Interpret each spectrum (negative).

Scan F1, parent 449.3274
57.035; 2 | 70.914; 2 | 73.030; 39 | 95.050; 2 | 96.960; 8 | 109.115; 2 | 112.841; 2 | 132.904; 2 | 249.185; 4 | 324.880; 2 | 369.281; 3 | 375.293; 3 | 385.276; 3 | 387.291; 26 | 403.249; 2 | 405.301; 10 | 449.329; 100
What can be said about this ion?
Ion C27H45O5-, likely [M-H]- of C27H46O5; structure open. Likely class: Steroids and steroid derivatives. Retention time: 12.1 min. Collision energy 30.
Peaks: m/z 449.329 C27H45O5- (precursor) | m/z 405.301 C25H41O4- (loss of C2H4O) | m/z 387.291 C25H39O3- (loss of C2H6O2) | m/z 385.276 C25H37O3- (loss of C2H8O2) | m/z 369.281 C25H37O2- (loss of C2H8O3) | m/z 95.050 C6H7O- | m/z 73.030 C3H5O2- | m/z 57.035 C3H5O-
Structure candidates for C27H46O5 [M-H]-, most likely first: 3alpha,7alpha,24-trihydroxy-5beta-cholestan-26-oic acid, CC(CCC(O)C(C)C(=O)O)C1CCC2C3C(O)CC4CC(O)CCC4(C)C3CCC12C: 0.24 | CC(CCC(O)C(C)C(=O)O)C1CCC2C3CC(O)C4CC(O)CCC4(C)C3CCC12C: 0.15 | 3alpha,12alpha,24R-Trihydroxy-5beta-cholestan-26-oic acid, CC(CCC(O)C(C)C(=O)O)C1CCC2C3CCC4CC(O)CCC4(C)C3CC(O)C12C: 0.03 | none of these: 0.58

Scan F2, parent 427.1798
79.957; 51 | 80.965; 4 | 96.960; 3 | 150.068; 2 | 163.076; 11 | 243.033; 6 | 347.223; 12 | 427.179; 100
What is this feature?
Ion C21H31O7S-, likely [M-H]- of C21H32O7S; structure open. Retention time: 12.1 min. Collision energy 30.
Peaks: m/z 427.179 C21H31O7S- (precursor) | m/z 347.223 C21H31O4- (loss of SO3) | m/z 243.033 C10H11O5S- | m/z 163.076 C10H11O2- | m/z 96.960 HO4S- | m/z 80.965 HO3S-
Structure candidates for C21H32O7S [M-H]-, most likely first: Cc1c(C)c2c(c(C)c1OS(=O)(=O)O)CCC(C)(CCCC(C)CCC(=O)O)O2 (in silico): 0.19 | none of these: 0.81

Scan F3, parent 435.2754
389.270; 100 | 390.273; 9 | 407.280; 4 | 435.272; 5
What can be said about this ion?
Ion formula C25H39O6-; adduct and structure open. Likely class: Steroids and steroid derivatives. Retention time: 12.1 min. Collision energy 30.
Peaks: m/z 435.272 C25H39O6- (precursor) | m/z 389.270 C24H37O4- (loss of CH2O2)

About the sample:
Instrument: Thermo Scientific Q Exactive Plus
